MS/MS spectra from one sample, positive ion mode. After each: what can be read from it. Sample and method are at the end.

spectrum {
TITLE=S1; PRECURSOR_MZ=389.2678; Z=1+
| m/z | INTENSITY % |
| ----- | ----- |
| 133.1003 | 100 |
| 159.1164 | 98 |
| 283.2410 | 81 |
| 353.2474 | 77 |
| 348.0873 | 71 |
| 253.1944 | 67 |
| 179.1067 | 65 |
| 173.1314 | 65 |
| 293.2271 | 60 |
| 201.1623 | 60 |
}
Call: The ion is C24H37O4+. Class: Steroids and steroid derivatives. It comes off at 247 s.
Peak formulas, by exact mass: 353.2474 C24H33O2+ loss of 2 H2O; 293.2271 C22H29+ loss of C2H8O4; 253.1944 C19H25+; 179.1067 C11H15O2+; 159.1164 C12H15+; 133.1003 C10H13+

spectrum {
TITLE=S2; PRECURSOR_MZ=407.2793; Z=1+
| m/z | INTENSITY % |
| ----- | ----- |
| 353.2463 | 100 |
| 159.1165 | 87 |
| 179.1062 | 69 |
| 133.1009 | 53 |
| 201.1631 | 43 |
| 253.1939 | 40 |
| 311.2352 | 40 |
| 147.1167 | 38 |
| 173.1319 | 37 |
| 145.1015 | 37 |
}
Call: Likely formula C24H38O5 ([M+H]+, ion C24H39O5+). Class: Steroids and steroid derivatives. It comes off at 251 s.
Peak formulas, by exact mass: 353.2463 C24H33O2+ loss of 3 H2O; 201.1631 C15H21+; 179.1062 C11H15O2+; 173.1319 C13H17+; 159.1165 C12H15+; 147.1167 C11H15+; 145.1015 C11H13+; 133.1009 C10H13+

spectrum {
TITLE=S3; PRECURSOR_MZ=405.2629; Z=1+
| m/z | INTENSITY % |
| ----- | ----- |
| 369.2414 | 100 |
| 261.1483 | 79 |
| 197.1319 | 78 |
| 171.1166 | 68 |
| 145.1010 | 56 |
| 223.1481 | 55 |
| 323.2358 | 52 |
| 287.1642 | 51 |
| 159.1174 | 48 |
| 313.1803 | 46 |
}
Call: The ion is C24H37O5+. Class: Steroids and steroid derivatives. It comes off at 254 s.
Peak formulas, by exact mass: 369.2414 C24H33O3+ loss of 2 H2O; 323.2358 C23H31O+ loss of CH6O4; 287.1642 C18H23O3+; 261.1483 C16H21O3+; 197.1319 C15H17+; 171.1166 C13H15+; 159.1174 C12H15+; 145.1010 C11H13+

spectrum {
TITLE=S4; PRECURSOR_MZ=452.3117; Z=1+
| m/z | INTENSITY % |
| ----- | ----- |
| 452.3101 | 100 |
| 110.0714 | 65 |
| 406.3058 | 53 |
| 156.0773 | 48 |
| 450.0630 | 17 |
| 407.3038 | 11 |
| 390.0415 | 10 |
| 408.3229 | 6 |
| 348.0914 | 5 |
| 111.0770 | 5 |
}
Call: Likely formula C24H41N3O5 ([M+H]+, ion C24H42N3O5+). It comes off at 259 s.
Peak formulas, by exact mass: 452.3101 precursor; 408.3229 C23H42N3O3+ loss of CO2; 406.3058 C23H40N3O3+ loss of CH2O2; 156.0773 C6H10N3O2+; 110.0714 C5H8N3+
Ranked candidates for C24H41N3O5 [M+H]+: O=C(O)CCCCCCCCCCCCCCCCC(=O)NC(Cc1cnc[nH]1)C(=O)O (in silico) 0.12; O=C(CCCCCCCC1OC1CCCCCCCCO)NC(Cc1cnc[nH]1)C(=O)O (in silico) 0.04; not listed 0.84

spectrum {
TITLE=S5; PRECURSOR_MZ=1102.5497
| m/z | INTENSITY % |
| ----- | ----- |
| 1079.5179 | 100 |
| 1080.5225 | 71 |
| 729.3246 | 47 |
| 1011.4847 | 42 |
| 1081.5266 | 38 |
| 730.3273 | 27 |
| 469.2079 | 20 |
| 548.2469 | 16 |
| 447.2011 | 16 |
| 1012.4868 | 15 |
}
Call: Unassigned. It comes off at 262 s.

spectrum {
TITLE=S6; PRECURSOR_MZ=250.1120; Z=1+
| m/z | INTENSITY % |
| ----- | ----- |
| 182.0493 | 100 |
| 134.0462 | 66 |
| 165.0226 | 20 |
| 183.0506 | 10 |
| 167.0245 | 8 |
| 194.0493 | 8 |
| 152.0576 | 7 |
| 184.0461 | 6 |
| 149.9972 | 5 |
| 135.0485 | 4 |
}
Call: Likely formula C11H15N5S ([M+H]+, ion C11H16N5S+). Class: Imidazopyrimidines. It comes off at 268 s.
Peak formulas, by exact mass: 194.0493 C7H8N5S+ loss of C4H8; 182.0493 C6H8N5S+ loss of C5H8; 165.0226 C6H5N4S+ loss of C5H11N; 134.0462 C5H4N5+
Ranked candidates for C11H15N5S [M+H]+: N-(3-methylbut-2-enyl)-2-methylsulfanyl-7H-purin-6-amine, CSc1nc(NCC=C(C)C)c2[nH]cnc2n1 0.34; not listed 0.66

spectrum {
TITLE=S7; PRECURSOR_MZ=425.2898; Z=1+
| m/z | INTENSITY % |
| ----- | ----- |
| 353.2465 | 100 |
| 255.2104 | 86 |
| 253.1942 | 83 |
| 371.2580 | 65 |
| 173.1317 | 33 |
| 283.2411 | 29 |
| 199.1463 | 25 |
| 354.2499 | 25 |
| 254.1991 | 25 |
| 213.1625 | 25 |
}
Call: Likely formula C24H40O6 ([M+H]+, ion C24H41O6+). Class: Steroids and steroid derivatives. It comes off at 272 s.
Peak formulas, by exact mass: 371.2580 C24H35O3+ loss of 3 H2O; 353.2465 C24H33O2+ loss of H8O4; 283.2411 C21H31+; 173.1317 C13H17+

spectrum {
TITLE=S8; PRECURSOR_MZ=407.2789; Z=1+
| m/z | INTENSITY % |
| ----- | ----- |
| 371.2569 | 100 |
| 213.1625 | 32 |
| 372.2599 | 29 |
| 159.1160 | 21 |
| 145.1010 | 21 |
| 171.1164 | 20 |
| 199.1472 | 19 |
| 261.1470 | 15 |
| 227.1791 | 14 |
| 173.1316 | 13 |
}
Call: The ion is C24H39O5+. Class: Steroids and steroid derivatives. It comes off at 274 s.
Peak formulas, by exact mass: 371.2569 C24H35O3+ loss of 2 H2O; 227.1791 C17H23+; 199.1472 C15H19+; 173.1316 C13H17+; 171.1164 C13H15+; 159.1160 C12H15+; 145.1010 C11H13+

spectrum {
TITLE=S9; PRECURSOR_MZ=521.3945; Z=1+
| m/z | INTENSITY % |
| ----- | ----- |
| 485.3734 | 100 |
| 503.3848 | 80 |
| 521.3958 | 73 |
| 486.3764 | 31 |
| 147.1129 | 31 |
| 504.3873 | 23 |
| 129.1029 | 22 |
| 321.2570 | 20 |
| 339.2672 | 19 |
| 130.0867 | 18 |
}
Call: Neutral formula C30H52N2O5 ([M+H]+); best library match Lys-DCA, SMILES NCCCCC(NC(=O)CCC(C)C1CCC2C3CCC4CC(O)CCC4(C)C3CC(O)C12C)C(=O)O. Could also be Lys-CDCA (CC(CCC(=O)NC(CCCCN)C(=O)O)C1CCC2C3C(O)CC4CC(O)CCC4(C)C3CCC12C). It comes off at 286 s.
Peak formulas, by exact mass: 521.3958 precursor; 503.3848 C30H51N2O4+ loss of H2O; 485.3734 C30H49N2O3+ loss of 2 H2O; 147.1129 C6H15N2O2+; 130.0867 C6H12NO2+; 129.1029 C6H13N2O+

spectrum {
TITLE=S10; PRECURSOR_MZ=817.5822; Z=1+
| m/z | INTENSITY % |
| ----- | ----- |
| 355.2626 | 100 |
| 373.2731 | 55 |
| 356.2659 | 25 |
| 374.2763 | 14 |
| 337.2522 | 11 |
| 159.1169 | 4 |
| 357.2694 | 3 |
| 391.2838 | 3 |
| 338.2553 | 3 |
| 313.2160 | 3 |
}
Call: The ion is C48H81O10+. Class: Steroids and steroid derivatives. It comes off at 289 s.
Peak formulas, by exact mass: 373.2731 C24H37O3+; 355.2626 C24H35O2+; 337.2522 C24H33O+; 159.1169 C12H15+
Ranked candidates for C24H40O5 [2M+H]+: cholic acid, CC(CCC(=O)O)C1CCC2C3C(O)CC4CC(O)CCC4(C)C3CC(O)C12C 0.30; not listed 0.70

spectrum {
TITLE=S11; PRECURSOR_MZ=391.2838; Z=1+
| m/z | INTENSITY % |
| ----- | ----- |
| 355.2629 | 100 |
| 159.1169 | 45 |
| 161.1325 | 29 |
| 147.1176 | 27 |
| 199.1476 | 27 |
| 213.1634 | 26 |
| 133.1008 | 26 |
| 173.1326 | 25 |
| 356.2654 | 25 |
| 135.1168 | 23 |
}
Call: Likely formula C24H38O4 ([M+H]+, ion C24H39O4+). It comes off at 289 s.
Peak formulas, by exact mass: 355.2629 C24H35O2+ loss of 2 H2O; 213.1634 C16H21+; 199.1476 C15H19+; 173.1326 C13H17+; 161.1325 C12H17+; 159.1169 C12H15+; 147.1176 C11H15+; 135.1168 C10H15+; 133.1008 C10H13+
Ranked candidates: CC(CCC(=O)O)C1CCC2C3CC(=O)C4CC(O)CCC4(C)C3CCC12C as [M+H]+ 0.16; 3beta,7beta-Dihydroxychol-5-en-24-oic Acid, CC(CCC(=O)O)C1CCC2C3C(O)C=C4CC(O)CCC4(C)C3CCC12C as [M+H]+ 0.06; Muricholic acid, CC(CCC(=O)O)C1CCC2C3C(O)C(O)C4CC(O)CCC4(C)C3CCC12C as [M+H-H2O]+ 0.04; 12alpha-hydroxy-3-oxo-5beta-cholan-24-oate, CC(CCC(=O)O)C1CCC2C3CCC4CC(=O)CCC4(C)C3CC(O)C12C as [M+H]+ 0.04; not listed 0.70

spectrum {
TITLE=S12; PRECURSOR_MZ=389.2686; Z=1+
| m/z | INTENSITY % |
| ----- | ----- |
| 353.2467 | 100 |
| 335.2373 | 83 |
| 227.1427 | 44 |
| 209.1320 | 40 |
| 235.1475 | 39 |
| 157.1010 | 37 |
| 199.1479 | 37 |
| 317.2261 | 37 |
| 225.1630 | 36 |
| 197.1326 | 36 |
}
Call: The ion is C24H37O4+. It comes off at 293 s.
Peak formulas, by exact mass: 353.2467 C24H33O2+ loss of 2 H2O; 335.2373 C24H31O+ loss of 3 H2O; 317.2261 C24H29+ loss of H8O4; 227.1427 C16H19O+; 225.1630 C17H21+; 209.1320 C16H17+; 199.1479 C15H19+; 197.1326 C15H17+; 157.1010 C12H13+

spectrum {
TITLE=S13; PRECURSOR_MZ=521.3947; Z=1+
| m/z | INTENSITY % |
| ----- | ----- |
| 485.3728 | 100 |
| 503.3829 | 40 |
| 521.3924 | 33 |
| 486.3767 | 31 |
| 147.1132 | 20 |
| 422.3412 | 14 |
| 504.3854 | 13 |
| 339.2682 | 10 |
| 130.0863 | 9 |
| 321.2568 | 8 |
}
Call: [M+H]+ of C30H52N2O5: Lys-DCA, CC(CCC(=O)NC(CCCCN)C(=O)O)C1CCC2C3CCC4CC(O)CCC4(C)C3CC(O)C12C, or an isomer much like it. It comes off at 293 s.
Peak formulas, by exact mass: 521.3924 precursor; 503.3829 C30H51N2O4+ loss of H2O; 485.3728 C30H49N2O3+ loss of 2 H2O; 422.3412 C29H44NO+ loss of CH9NO4; 147.1132 C6H15N2O2+; 130.0863 C6H12NO2+
Ranked candidates for C30H52N2O5 [M+H]+: Lys-DCA, CC(CCC(=O)NC(CCCCN)C(=O)O)C1CCC2C3CCC4CC(O)CCC4(C)C3CC(O)C12C 0.15; CC(CCC(=O)NCCCCC(N)C(=O)O)C1CCC2C3CCC4CC(O)CCC4(C)C3CC(O)C12C 0.03; not listed 0.82

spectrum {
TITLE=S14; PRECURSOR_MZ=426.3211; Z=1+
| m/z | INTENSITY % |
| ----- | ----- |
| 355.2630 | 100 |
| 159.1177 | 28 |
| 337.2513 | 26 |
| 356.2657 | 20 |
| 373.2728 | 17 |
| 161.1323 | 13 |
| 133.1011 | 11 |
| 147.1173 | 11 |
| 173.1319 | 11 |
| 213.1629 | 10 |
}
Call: Tentative: cholic acid (C24H40O5, [M+NH4]+), CC(CCC(=O)O)C1CCC2C3C(O)CC4CC(O)CCC4(C)C3CC(O)C12C, or a close isomer. Class: Lipids and lipid-like molecules > Steroids and steroid derivatives. It comes off at 298 s.
Peak formulas, by exact mass: 373.2728 C24H37O3+ loss of 2 H2O + NH3; 355.2630 C24H35O2+ loss of H9NO3; 213.1629 C16H21+; 173.1319 C13H17+; 161.1323 C12H17+; 159.1177 C12H15+; 147.1173 C11H15+; 133.1011 C10H13+

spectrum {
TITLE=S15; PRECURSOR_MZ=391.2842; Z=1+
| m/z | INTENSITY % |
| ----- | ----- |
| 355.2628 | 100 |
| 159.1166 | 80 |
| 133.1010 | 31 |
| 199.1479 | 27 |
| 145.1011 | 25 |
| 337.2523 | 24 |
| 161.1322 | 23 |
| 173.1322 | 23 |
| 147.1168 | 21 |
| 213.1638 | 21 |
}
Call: The ion is C24H39O4+. Class: Steroids and steroid derivatives. It comes off at 299 s.
Peak formulas, by exact mass: 355.2628 C24H35O2+ loss of 2 H2O; 337.2523 C24H33O+ loss of 3 H2O; 213.1638 C16H21+; 199.1479 C15H19+; 173.1322 C13H17+; 161.1322 C12H17+; 159.1166 C12H15+; 147.1168 C11H15+; 145.1011 C11H13+; 133.1010 C10H13+

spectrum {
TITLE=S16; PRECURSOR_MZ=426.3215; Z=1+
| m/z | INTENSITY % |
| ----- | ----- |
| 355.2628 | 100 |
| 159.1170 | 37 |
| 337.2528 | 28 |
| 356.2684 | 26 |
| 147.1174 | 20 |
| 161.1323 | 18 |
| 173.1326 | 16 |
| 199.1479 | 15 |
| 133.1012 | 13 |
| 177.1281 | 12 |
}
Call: Formula C24H40O5, ion [M+NH4]+. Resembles cholic acid (CC(CCC(=O)O)C1CCC2C3C(O)CC4CC(O)CCC4(C)C3CC(O)C12C) but not peak for peak; possibly an isomer. Class: Lipids and lipid-like molecules > Steroids and steroid derivatives. It comes off at 301 s.
Peak formulas, by exact mass: 355.2628 C24H35O2+ loss of H9NO3; 337.2528 C24H33O+ loss of H11NO4; 199.1479 C15H19+; 173.1326 C13H17+; 161.1323 C12H17+; 159.1170 C12H15+; 147.1174 C11H15+; 133.1012 C10H13+

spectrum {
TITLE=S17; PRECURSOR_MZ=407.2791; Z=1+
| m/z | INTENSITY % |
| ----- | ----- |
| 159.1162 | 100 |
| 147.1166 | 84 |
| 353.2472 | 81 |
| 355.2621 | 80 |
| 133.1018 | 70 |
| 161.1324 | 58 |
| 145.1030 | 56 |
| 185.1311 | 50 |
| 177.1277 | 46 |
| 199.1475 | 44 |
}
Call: The ion is C24H39O5+. Class: Steroids and steroid derivatives. It comes off at 306 s.
Peak formulas, by exact mass: 353.2472 C24H33O2+ loss of 3 H2O; 199.1475 C15H19+; 177.1277 C12H17O+; 161.1324 C12H17+; 159.1162 C12H15+; 147.1166 C11H15+; 133.1018 C10H13+

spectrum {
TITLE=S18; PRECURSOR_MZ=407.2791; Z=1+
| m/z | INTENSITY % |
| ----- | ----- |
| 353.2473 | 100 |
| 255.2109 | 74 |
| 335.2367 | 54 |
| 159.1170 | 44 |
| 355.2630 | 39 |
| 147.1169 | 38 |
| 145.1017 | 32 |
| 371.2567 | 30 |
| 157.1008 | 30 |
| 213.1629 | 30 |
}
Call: Likely formula C24H38O5 ([M+H]+, ion C24H39O5+). Class: Steroids and steroid derivatives. It comes off at 311 s.
Peak formulas, by exact mass: 353.2473 C24H33O2+ loss of 3 H2O; 335.2367 C24H31O+ loss of H8O4; 255.2109 C19H27+; 213.1629 C16H21+; 159.1170 C12H15+; 157.1008 C12H13+; 147.1169 C11H15+; 145.1017 C11H13+

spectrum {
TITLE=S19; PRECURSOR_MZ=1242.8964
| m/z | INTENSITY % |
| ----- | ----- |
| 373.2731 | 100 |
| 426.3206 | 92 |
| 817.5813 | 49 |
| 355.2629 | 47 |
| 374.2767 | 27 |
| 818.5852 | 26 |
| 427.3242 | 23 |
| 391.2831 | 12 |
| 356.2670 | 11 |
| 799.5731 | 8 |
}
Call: Not annotated. It comes off at 313 s.

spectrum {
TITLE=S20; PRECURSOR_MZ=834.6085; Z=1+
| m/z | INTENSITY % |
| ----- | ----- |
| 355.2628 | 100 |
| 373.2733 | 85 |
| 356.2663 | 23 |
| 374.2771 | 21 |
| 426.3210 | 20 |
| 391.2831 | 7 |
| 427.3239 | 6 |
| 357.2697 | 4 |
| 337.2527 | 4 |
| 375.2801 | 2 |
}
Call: The ion is C48H84NO10+. Class: Steroids and steroid derivatives. It comes off at 314 s.
Peak formulas, by exact mass: 426.3210 C24H44NO5+; 391.2831 C24H39O4+; 373.2733 C24H37O3+; 355.2628 C24H35O2+

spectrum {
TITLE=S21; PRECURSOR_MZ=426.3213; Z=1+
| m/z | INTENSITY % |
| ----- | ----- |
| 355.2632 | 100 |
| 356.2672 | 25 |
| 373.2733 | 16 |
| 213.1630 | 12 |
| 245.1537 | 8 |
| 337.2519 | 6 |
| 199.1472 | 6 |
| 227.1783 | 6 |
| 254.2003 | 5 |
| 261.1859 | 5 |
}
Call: [M+NH4]+ of C24H40O5: cholic acid, CC(CCC(=O)O)C1CCC2C3C(O)CC4CC(O)CCC4(C)C3CC(O)C12C, or an isomer much like it. Class: Steroids and steroid derivatives. It comes off at 314 s.
Peak formulas, by exact mass: 373.2733 C24H37O3+ loss of 2 H2O + NH3; 355.2632 C24H35O2+ loss of H9NO3; 337.2519 C24H33O+ loss of H11NO4; 213.1630 C16H21+; 199.1472 C15H19+
Ranked candidates for C24H40O5 [M+NH4]+: cholic acid, CC(CCC(=O)O)C1CCC2C3C(O)CC4CC(O)CCC4(C)C3CC(O)C12C 0.45; Muricholic acid, CC(CCC(=O)O)C1CCC2C3C(O)C(O)C4CC(O)CCC4(C)C3CCC12C 0.10; CC(CCC(=O)O)C1C(O)CC2C3C(O)CC4CCCCC4(C)C3CC(O)C21C 0.07; CC(CCC(=O)O)C1CC(O)C2C3CCC4CC(O)CCC4(C)C3C(O)CC12C 0.05; 1,3,12-Trihydroxycholan-24-oic acid, CC(CCC(=O)O)C1CCC2C3CCC4CC(O)CC(O)C4(C)C3CC(O)C12C 0.04; not listed 0.29

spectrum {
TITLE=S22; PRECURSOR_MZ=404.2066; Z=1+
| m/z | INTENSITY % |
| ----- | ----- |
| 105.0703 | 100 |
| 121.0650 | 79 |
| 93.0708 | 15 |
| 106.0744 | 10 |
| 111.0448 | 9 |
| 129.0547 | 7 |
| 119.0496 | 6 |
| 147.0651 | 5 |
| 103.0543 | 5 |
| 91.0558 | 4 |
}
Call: Likely formula C22H26O6 ([M+NH4]+, ion C22H30NO6+). It comes off at 317 s.
Peak formulas, by exact mass: 147.0651 C6H11O4+; 129.0547 C6H9O3+; 121.0650 C8H9O+; 119.0496 C8H7O+; 111.0448 C6H7O2+; 105.0703 C8H9+; 103.0543 C8H7+; 93.0708 C7H9+
Ranked candidates for C22H26O6 [M+NH4]+: Cc1ccc(C2OC3COC(c4ccc(C)cc4)OC3C(C(O)CO)O2)cc1 0.47; Cc1ccc(C2OCC(C(O)C(O)C3COC(c4ccc(C)cc4)O3)O2)cc1 0.09; Cc1ccccc1C1OC2COC(c3ccccc3C)OC2C(C(O)CO)O1 0.04; Cc1ccc(C2OCC(C3OC(c4ccc(C)cc4)OC3C(O)CO)O2)cc1 0.03; not listed 0.37

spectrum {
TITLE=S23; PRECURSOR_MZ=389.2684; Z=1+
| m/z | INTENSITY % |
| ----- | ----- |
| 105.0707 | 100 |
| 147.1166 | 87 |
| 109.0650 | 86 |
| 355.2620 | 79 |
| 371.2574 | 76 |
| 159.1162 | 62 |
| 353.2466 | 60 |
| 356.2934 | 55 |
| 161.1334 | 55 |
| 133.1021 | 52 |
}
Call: The ion is C24H37O4+. It comes off at 330 s.
Peak formulas, by exact mass: 371.2574 C24H35O3+ loss of H2O; 353.2466 C24H33O2+ loss of 2 H2O; 161.1334 C12H17+; 159.1162 C12H15+; 147.1166 C11H15+; 133.1021 C10H13+; 109.0650 C7H9O+; 105.0707 C8H9+

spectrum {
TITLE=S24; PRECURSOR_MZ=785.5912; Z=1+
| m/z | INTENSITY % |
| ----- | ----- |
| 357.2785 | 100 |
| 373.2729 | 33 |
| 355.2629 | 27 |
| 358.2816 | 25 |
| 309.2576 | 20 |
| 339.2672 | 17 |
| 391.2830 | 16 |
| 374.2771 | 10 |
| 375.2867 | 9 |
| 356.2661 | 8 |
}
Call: The ion is C48H81O8+. Class: Steroids and steroid derivatives. It comes off at 339 s.
Peak formulas, by exact mass: 391.2830 C24H39O4+; 373.2729 C24H37O3+; 357.2785 C24H37O2+; 355.2629 C24H35O2+; 339.2672 C24H35O+; 309.2576 C23H33+
Ranked candidates for C24H40O4 [2M+H]+: Deoxycholic acid, CC(CCC(=O)O)C1CCC2C3CCC4CC(O)CCC4(C)C3CC(O)C12C 0.30; ChenoDeoxyCholic acid, CC(CCC(=O)O)C1CCC2C3C(O)CC4CC(O)CCC4(C)C3CCC12C 0.13; Hyodeoxycholic acid, CC(CCC(=O)O)C1CCC2C3CC(O)C4CC(O)CCC4(C)C3CCC12C 0.05; CC(CCC(=O)O)C1CCC2C3CCC4CC(O)CCC4(C)C3C(O)CC12C 0.04; 1beta,3alpha-Dihydroxy-5beta-cholan-24-oic Acid, CC(CCC(=O)O)C1CCC2C3CCC4CC(O)CC(O)C4(C)C3CCC12C 0.03; not listed 0.45

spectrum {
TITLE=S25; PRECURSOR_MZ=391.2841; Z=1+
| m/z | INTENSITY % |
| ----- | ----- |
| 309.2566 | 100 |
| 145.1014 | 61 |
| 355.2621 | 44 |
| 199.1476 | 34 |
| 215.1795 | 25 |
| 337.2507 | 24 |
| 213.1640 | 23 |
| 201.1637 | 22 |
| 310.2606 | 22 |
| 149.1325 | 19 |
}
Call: Neutral formula C24H38O4 ([M+H]+); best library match 12-Ketolithocholic acid, SMILES CC(CCC(=O)O)C1CCC2C3CCC4CC(O)CCC4(C)C3CC(=O)C12C. May be an in-source fragment of S24. It comes off at 340 s.
Peak formulas, by exact mass: 355.2621 C24H35O2+ loss of 2 H2O; 309.2566 C23H33+ loss of CH6O4; 215.1795 C16H23+; 213.1640 C16H21+; 201.1637 C15H21+; 199.1476 C15H19+; 149.1325 C11H17+; 145.1014 C11H13+

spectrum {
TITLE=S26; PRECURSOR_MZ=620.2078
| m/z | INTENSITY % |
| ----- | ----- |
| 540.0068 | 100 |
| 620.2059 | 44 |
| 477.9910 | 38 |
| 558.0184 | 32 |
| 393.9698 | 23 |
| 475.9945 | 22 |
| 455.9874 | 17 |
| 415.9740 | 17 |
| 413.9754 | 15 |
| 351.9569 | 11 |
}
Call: Not annotated. It comes off at 350 s.

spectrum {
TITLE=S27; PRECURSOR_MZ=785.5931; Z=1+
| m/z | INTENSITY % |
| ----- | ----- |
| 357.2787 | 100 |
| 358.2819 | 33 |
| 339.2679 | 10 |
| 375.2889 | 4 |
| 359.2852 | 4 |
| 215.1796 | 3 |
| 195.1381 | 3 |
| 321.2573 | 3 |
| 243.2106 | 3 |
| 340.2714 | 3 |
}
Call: The ion is C48H81O8+. Class: Steroids and steroid derivatives. It comes off at 357 s.
Peak formulas, by exact mass: 357.2787 C24H37O2+; 339.2679 C24H35O+

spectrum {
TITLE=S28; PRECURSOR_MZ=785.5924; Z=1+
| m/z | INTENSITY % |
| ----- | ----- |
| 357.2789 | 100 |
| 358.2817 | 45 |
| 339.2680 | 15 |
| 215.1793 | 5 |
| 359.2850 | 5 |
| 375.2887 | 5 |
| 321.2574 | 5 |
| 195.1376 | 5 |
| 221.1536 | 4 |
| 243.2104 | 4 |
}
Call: The ion is C48H81O8+. Class: Steroids and steroid derivatives. It comes off at 357 s.
Peak formulas, by exact mass: 375.2887 C24H39O3+; 357.2789 C24H37O2+; 339.2680 C24H35O+; 321.2574 C24H33+; 215.1793 C16H23+; 195.1376 C12H19O2+

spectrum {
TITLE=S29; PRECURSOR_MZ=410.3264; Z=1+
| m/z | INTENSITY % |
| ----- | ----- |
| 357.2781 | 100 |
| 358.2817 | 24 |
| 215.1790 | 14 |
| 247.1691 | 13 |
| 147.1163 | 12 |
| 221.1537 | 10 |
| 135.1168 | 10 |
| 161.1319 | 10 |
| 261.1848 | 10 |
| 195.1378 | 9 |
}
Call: [M+NH4]+ of C24H40O4. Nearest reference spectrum Deoxycholic acid, CC(CCC(=O)O)C1CCC2C3CCC4CC(O)CCC4(C)C3CC(O)C12C; the fit is partial, so an isomer is as likely. Alternative with the same formula: ChenoDeoxyCholic acid (CC(CCC(=O)O)C1CCC2C3C(O)CC4CC(O)CCC4(C)C3CCC12C). It comes off at 358 s.
Peak formulas, by exact mass: 357.2781 C24H37O2+ loss of 2 H2O + NH3; 221.1537 C14H21O2+; 215.1790 C16H23+; 195.1378 C12H19O2+; 161.1319 C12H17+; 147.1163 C11H15+; 135.1168 C10H15+

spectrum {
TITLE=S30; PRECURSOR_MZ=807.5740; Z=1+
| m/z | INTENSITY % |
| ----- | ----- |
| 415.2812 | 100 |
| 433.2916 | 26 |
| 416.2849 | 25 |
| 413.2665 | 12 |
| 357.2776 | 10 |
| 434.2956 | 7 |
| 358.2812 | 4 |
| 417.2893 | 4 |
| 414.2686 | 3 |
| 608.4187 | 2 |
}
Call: The ion is C48H80NaO8+. Class: Steroids and steroid derivatives. It comes off at 360 s.
Peak formulas, by exact mass: 433.2916 C24H42NaO5+; 415.2812 C24H40NaO4+; 413.2665 C24H38NaO4+

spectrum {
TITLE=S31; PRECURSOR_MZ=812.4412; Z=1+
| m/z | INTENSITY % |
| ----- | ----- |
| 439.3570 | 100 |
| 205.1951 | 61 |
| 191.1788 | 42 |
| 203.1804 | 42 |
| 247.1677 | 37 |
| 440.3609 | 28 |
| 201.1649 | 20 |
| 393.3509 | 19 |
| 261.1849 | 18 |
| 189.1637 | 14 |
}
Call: Likely formula C41H62O15 ([M+NH4]+, ion C41H66NO15+). It comes off at 364 s.
Peak formulas, by exact mass: 439.3570 C30H47O2+; 393.3509 C29H45+; 261.1849 C17H25O2+; 205.1951 C15H25+; 203.1804 C15H23+; 191.1788 C14H23+; 189.1637 C14H21+
Ranked candidates for C41H62O15 [M+NH4]+: Betavulgaroside IV, CC1(C)CCC2(C(=O)O)CCC3(C)C(=CCC4C5(C)CCC(OC6OC(C(=O)O)C(O)C(OC(OCC(=O)O)C(O)C(=O)O)C6O)C(C)(C)C5CCC43C)C2C1 0.48; CC1C(OC2OC(C(=O)O)C(O)C(O)C2OC2OC(C(=O)O)C(O)C(O)C2O)CCC2(C)C1CCC1(C)C2CC=C2C3CC(C)(C(=O)O)CCC3(C)CCC21C 0.09; not listed 0.43

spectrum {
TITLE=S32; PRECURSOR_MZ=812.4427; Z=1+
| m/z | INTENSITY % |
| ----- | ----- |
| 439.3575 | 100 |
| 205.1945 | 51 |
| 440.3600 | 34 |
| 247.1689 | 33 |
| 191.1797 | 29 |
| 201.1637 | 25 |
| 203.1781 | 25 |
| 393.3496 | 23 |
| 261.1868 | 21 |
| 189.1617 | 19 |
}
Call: Likely formula C41H62O15 ([M+NH4]+, ion C41H66NO15+). It comes off at 365 s.
Peak formulas, by exact mass: 439.3575 C30H47O2+; 247.1689 C16H23O2+; 205.1945 C15H25+; 201.1637 C15H21+; 191.1797 C14H23+
Ranked candidates for C41H62O15 [M+NH4]+: Betavulgaroside IV, CC1(C)CCC2(C(=O)O)CCC3(C)C(=CCC4C5(C)CCC(OC6OC(C(=O)O)C(O)C(OC(OCC(=O)O)C(O)C(=O)O)C6O)C(C)(C)C5CCC43C)C2C1 0.48; CC1C(OC2OC(C(=O)O)C(O)C(O)C2OC2OC(C(=O)O)C(O)C(O)C2O)CCC2(C)C1CCC1(C)C2CC=C2C3CC(C)(C(=O)O)CCC3(C)CCC21C 0.09; not listed 0.43

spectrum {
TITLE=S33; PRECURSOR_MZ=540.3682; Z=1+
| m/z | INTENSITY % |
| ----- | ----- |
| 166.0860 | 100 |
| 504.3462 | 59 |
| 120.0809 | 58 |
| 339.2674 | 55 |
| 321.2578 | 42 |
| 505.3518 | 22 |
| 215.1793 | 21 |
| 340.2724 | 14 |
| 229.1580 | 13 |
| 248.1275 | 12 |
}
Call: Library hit: Phe-DCA; C33H49NO5; [M+H]+; OC(=O)C(Cc1ccccc1)NC(=O)CCC(C)C1CCC2C3CCC4CC(O)CCC4(C)C3CC(O)C12C. The spectrum does not separate it from Phenylalanine conjugated chenodeoxycholic acid (CC(CCC(=O)NC(Cc1ccccc1)C(=O)O)C1CCC2C3C(O)CC4CC(O)CCC4(C)C3CCC12C). It comes off at 377 s.
Peak formulas, by exact mass: 504.3462 C33H46NO3+ loss of 2 H2O; 339.2674 C24H35O+; 321.2578 C24H33+; 248.1275 C14H18NO3+; 229.1580 C16H21O+; 215.1793 C16H23+; 166.0860 C9H12NO2+; 120.0809 C8H10N+

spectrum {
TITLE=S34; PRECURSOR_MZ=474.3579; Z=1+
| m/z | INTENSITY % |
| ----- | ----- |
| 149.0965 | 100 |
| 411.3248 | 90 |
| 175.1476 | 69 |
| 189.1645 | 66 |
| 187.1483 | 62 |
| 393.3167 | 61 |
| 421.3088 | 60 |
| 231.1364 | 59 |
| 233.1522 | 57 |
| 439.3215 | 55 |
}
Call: Likely formula C29H44O4 ([M+NH4]+, ion C29H48NO4+). It comes off at 396 s.
Peak formulas, by exact mass: 439.3215 C29H43O3+ loss of H2O + NH3; 421.3088 C29H41O2+ loss of 2 H2O + NH3; 411.3248 C28H43O2+ loss of CH5NO2; 189.1645 C14H21+; 187.1483 C14H19+; 175.1476 C13H19+; 149.0965 C10H13O+
Ranked candidates for C29H44O4 [M+NH4]+: CC(C)=CCCC1=C2C(CC3(C)C2CC(O)C2C4(C)CCC(O)C(C)C4CCC23C)OC1=O 0.06; 30-Norhederagenin, C=C1CCC2(C(=O)O)CCC3(C)C(=CCC4C5(C)CCC(O)C(C)(CO)C5CCC43C)C2C1 0.03; CC1CCCC2(C(=O)O)CCC3(C)C(=CCC4C5(C)CC(=O)C(O)C(C)(C)C5CCC43C)C12 0.03; not listed 0.88

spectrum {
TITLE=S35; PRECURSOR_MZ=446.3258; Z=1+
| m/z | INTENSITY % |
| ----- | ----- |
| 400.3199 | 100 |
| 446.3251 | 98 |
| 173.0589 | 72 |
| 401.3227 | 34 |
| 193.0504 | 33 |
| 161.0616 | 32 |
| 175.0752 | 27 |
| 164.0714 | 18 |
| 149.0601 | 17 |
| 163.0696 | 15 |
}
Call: The ion is C27H44NO4+. It comes off at 397 s.
Peak formulas, by exact mass: 446.3251 precursor; 400.3199 C26H42NO2+ loss of CH2O2; 193.0504 C10H9O4+; 175.0752 C11H11O2+; 173.0589 C11H9O2+; 164.0714 C9H10NO2+; 149.0601 C9H9O2+

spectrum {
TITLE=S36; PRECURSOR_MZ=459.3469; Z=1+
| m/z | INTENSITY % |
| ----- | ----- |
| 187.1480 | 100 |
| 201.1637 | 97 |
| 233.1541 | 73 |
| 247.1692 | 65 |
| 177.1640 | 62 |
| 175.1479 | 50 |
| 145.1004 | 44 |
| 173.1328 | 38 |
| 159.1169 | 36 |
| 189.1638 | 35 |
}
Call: Likely formula C29H46O4 ([M+H]+, ion C29H47O4+). Class: Prenol lipids. It comes off at 399 s.
Peak formulas, by exact mass: 247.1692 C16H23O2+; 233.1541 C15H21O2+; 201.1637 C15H21+; 189.1638 C14H21+; 187.1480 C14H19+; 177.1640 C13H21+; 175.1479 C13H19+; 173.1328 C13H17+; 159.1169 C12H15+; 145.1004 C11H13+

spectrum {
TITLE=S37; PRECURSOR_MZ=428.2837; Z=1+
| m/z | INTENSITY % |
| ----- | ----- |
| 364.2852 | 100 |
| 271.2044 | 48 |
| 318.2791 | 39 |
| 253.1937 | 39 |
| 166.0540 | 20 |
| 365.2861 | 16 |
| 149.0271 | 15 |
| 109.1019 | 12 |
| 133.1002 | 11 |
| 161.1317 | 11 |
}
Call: Likely formula C23H41NO4S ([M+H]+, ion C23H42NO4S+). Class: Carboxylic acids and derivatives. It comes off at 402 s.
Peak formulas, by exact mass: 364.2852 C22H38NO3+ loss of CH4OS; 318.2791 C21H36NO+; 166.0540 C5H12NO3S+; 161.1317 C12H17+; 149.0271 C5H9O3S+; 133.1002 C10H13+; 109.1019 C8H13+

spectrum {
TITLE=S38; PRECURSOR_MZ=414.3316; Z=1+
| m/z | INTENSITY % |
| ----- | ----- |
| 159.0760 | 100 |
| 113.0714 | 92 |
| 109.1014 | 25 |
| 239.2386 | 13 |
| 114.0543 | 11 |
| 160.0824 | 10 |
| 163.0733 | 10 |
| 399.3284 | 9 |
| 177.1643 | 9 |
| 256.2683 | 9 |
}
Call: Likely formula C22H43N3O4 ([M+H]+, ion C22H44N3O4+). It comes off at 408 s.
Peak formulas, by exact mass: 177.1643 C13H21+; 163.0733 C8H9N3O+•; 159.0760 C6H11N2O3+; 114.0543 C5H8NO2+; 113.0714 C5H9N2O+; 109.1014 C8H13+
Ranked candidates for C22H43N3O4 [M+H]+: Citrulline-C16:0, CCCCCCCCCCCCCCCC(=O)NC(CCCNC(N)=O)C(=O)O (in silico) 0.06; not listed 0.94

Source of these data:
Species: Mus musculus
MS platform: impact
Study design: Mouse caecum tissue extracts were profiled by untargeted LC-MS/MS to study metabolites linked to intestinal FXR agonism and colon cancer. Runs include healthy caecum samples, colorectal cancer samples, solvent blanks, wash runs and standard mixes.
This injection: method: C18 RP-UHPLC, Bruker Maxis Impact, positive ESI; extract: methanol-water (1:1); material: caecum tissue; health: healthy
Data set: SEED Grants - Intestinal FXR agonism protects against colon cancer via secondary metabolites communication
Keywords: SEED Grants, Mouse, GNPS, Metabolomics
